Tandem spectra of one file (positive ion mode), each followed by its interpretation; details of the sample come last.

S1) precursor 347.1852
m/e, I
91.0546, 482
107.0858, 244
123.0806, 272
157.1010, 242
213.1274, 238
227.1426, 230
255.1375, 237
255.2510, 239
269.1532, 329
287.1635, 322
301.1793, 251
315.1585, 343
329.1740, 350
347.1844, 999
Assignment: Ion formula C20H27O5+; adduct and structure open. Confidence 1.00. It comes off at 9.9 min.
Peak assignments: 91.0546 = C7H7+; 107.0858 = C8H11+; 123.0806 = C8H11O+; 157.1010 = C12H13+; 213.1274 = C15H17O+; 227.1426 = C16H19O+; 347.1844 = precursor

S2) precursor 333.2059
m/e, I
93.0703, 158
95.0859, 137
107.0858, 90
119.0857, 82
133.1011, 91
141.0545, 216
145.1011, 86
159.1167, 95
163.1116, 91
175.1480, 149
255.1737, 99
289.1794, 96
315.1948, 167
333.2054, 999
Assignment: Ion formula C20H29O4+; adduct and structure open. Confidence 0.99. It comes off at 10.1 min.
Peak assignments: 93.0703 = C7H9+; 95.0859 = C7H11+; 107.0858 = C8H11+; 119.0857 = C9H11+; 133.1011 = C10H13+; 141.0545 = C7H9O3+; 145.1011 = C11H13+; 159.1167 = C12H15+; 163.1116 = C11H15O+; 175.1480 = C13H19+; 333.2054 = precursor

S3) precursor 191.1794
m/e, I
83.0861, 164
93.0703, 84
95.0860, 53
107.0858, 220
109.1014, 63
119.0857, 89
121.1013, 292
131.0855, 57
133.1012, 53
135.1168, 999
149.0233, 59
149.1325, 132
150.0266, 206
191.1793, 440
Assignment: Ion formula C14H23+; adduct and structure open. Confidence 1.00. It comes off at 10.1 min.
Peak assignments: 83.0861 = C6H11+; 93.0703 = C7H9+ (loss of C7H14); 95.0860 = C7H11+ (loss of C7H12); 107.0858 = C8H11+ (loss of C6H12); 109.1014 = C8H13+ (loss of C6H10); 119.0857 = C9H11+ (loss of C5H12); 121.1013 = C9H13+ (loss of C5H10); 133.1012 = C10H13+ (loss of C4H10); 135.1168 = C10H15+ (loss of C4H8); 149.1325 = C11H17+ (loss of C3H6); 191.1793 = precursor

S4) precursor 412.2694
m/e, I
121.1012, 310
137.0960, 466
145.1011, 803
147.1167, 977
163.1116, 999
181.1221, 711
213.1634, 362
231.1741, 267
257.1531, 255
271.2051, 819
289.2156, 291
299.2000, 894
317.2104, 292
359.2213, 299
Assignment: C22H38NO6+; most likely C22H34O6 as [M+NH4]+. No structure assigned. Confidence 0.99. It comes off at 10.1 min.
Peak assignments: 121.1012 = C9H13+; 137.0960 = C9H13O+; 145.1011 = C11H13+; 147.1167 = C11H15+; 163.1116 = C11H15O+; 181.1221 = C11H17O2+; 213.1634 = C16H21+; 231.1741 = C16H23O+

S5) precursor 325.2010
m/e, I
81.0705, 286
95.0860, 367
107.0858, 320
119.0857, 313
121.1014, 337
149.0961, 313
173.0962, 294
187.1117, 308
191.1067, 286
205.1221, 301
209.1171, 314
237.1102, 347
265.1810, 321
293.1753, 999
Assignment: Ion formula C18H29O5+; adduct and structure open. Confidence 0.97. It comes off at 10.1 min.
Structure candidates for C18H28O5 [M+H]+, most likely first: CC(C)C1C(=O)OC2OC3(C)CCC4C(C)CCC1(C)C24OO3, p=0.06; CC1=C(CCCO)OC2OC3(C)CCC4C(C)CCC1C24OO3, p=0.05; CCCCC1C(=O)OC2OC3(C)CCC4C(C)CCC1C24OO3, p=0.05; CC(C)CC1C(=O)OC2OC3(C)CCC4C(C)CCC1C24OO3, p=0.04; Hymeglusin, CC(=CC(=O)O)C=C(C)CC(C)CCCCC1OC(=O)C1CO, p=0.04; not listed, p=0.76
Peak assignments: 81.0705 = C6H9+; 95.0860 = C7H11+; 107.0858 = C8H11+; 119.0857 = C9H11+; 121.1014 = C9H13+; 149.0961 = C10H13O+; 173.0962 = C12H13O+; 191.1067 = C12H15O2+; 205.1221 = C13H17O2+; 209.1171 = C12H17O3+; 265.1810 = C16H25O3+ (loss of C2H4O2); 293.1753 = C17H25O4+ (loss of CH4O)

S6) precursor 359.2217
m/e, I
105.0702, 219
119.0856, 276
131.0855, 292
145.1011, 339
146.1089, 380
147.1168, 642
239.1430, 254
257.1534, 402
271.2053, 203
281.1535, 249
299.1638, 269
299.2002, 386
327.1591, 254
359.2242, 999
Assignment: Ion formula C22H31O4+; adduct and structure open. Confidence 1.00. May be an in-source fragment of S4. It comes off at 10.2 min.
Peak assignments: 105.0702 = C8H9+; 119.0856 = C9H11+; 131.0855 = C10H11+; 145.1011 = C11H13+; 146.1089 = C11H14+•; 147.1168 = C11H15+; 239.1430 = C17H19O+; 257.1534 = C17H21O2+; 271.2053 = C19H27O+ (loss of C3H4O3); 281.1535 = C19H21O2+ (loss of C3H10O2); 359.2242 = precursor

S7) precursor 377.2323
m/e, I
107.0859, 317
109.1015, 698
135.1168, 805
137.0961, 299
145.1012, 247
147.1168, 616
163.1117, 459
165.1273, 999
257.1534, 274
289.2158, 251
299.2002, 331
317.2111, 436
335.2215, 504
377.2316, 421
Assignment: Ion formula C22H33O5+; adduct and structure open. Confidence 1.00. It comes off at 10.2 min.
Peak assignments: 107.0859 = C8H11+; 109.1015 = C8H13+; 135.1168 = C10H15+; 137.0961 = C9H13O+; 145.1012 = C11H13+; 147.1168 = C11H15+; 163.1117 = C11H15O+; 165.1273 = C11H17O+; 257.1534 = C17H21O2+; 317.2111 = C20H29O3+ (loss of C2H4O2); 335.2215 = C20H31O4+ (loss of C2H2O); 377.2316 = precursor

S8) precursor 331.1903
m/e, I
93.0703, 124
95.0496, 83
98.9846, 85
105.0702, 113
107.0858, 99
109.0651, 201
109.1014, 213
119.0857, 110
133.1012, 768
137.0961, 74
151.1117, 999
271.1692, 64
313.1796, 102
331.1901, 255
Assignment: Ion formula C20H27O4+; adduct and structure open. Confidence 0.99. It comes off at 10.3 min.
Peak assignments: 93.0703 = C7H9+; 95.0496 = C6H7O+; 105.0702 = C8H9+; 107.0858 = C8H11+; 109.0651 = C7H9O+; 109.1014 = C8H13+; 119.0857 = C9H11+; 133.1012 = C10H13+; 137.0961 = C9H13O+; 151.1117 = C10H15O+; 271.1692 = C18H23O2+ (loss of C2H4O2); 313.1796 = C20H25O3+ (loss of H2O); 331.1901 = precursor

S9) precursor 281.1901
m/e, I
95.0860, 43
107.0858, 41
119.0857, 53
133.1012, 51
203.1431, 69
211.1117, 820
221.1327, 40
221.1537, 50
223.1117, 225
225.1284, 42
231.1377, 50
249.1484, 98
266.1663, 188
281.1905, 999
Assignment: Ion formula C20H25O+; adduct and structure open. Confidence 1.00. It comes off at 10.3 min.
Peak assignments: 95.0860 = C7H11+; 107.0858 = C8H11+; 119.0857 = C9H11+; 133.1012 = C10H13+; 203.1431 = C14H19O+ (loss of C6H6); 211.1117 = C15H15O+ (loss of C5H10); 221.1327 = C17H17+ (loss of C3H8O); 223.1117 = C16H15O+ (loss of C4H10); 225.1284 = C16H17O+ (loss of C4H8); 266.1663 = C19H22O+•; 281.1905 = precursor

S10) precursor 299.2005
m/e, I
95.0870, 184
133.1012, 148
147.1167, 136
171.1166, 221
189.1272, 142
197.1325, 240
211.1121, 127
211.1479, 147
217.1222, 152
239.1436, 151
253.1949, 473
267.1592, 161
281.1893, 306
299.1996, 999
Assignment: Ion formula C20H27O2+; adduct and structure open. Confidence 1.00. It comes off at 10.3 min.
Peak assignments: 133.1012 = C10H13+; 147.1167 = C11H15+; 171.1166 = C13H15+; 189.1272 = C13H17O+; 197.1325 = C15H17+; 211.1121 = C15H15O+ (loss of C5H12O); 211.1479 = C16H19+ (loss of C4H8O2); 217.1222 = C14H17O2+ (loss of C6H10); 239.1436 = C17H19O+ (loss of C3H8O); 253.1949 = C19H25+ (loss of CH2O2); 299.1996 = precursor

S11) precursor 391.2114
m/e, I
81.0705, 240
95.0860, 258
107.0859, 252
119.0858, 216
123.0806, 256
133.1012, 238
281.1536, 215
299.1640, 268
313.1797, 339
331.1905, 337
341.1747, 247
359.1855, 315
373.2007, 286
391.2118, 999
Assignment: Ion formula C22H31O6+; adduct and structure open. Confidence 1.00. It comes off at 10.3 min.
Peak assignments: 81.0705 = C6H9+; 95.0860 = C7H11+; 107.0859 = C8H11+; 119.0858 = C9H11+; 123.0806 = C8H11O+; 133.1012 = C10H13+; 281.1536 = C19H21O2+; 299.1640 = C19H23O3+ (loss of C3H8O3); 313.1797 = C20H25O3+ (loss of C2H6O3); 331.1905 = C20H27O4+ (loss of C2H4O2); 341.1747 = C21H25O4+ (loss of CH6O2); 359.1855 = C21H27O5+ (loss of CH4O); 373.2007 = C22H29O5+ (loss of H2O); 391.2118 = precursor

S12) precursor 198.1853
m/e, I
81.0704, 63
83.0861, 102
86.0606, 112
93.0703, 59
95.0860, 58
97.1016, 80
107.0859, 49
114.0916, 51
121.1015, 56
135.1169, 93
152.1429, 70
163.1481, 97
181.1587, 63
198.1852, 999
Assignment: C12H24NO+; most likely C12H23NO as [M+H]+. No structure assigned. Confidence 0.90. It comes off at 10.3 min.
Peak assignments: 81.0704 = C6H9+; 83.0861 = C6H11+; 86.0606 = C4H8NO+; 93.0703 = C7H9+; 95.0860 = C7H11+; 97.1016 = C7H13+; 107.0859 = C8H11+ (loss of C4H13NO); 114.0916 = C6H12NO+ (loss of C6H12); 121.1015 = C9H13+ (loss of C3H11NO); 135.1169 = C10H15+ (loss of C2H9NO); 152.1429 = C10H18N+ (loss of C2H6O); 163.1481 = C12H19+ (loss of H2O + NH3); 181.1587 = C12H21O+ (loss of NH3); 198.1852 = precursor

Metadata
Organism listed for the study: Microbiota
MS platform: Q Exactive
Material: coral reef dissolved organic matter
Method: Q Exactive
Data set: 190325 TX CU18 MCSMAC MeOH H20 FA
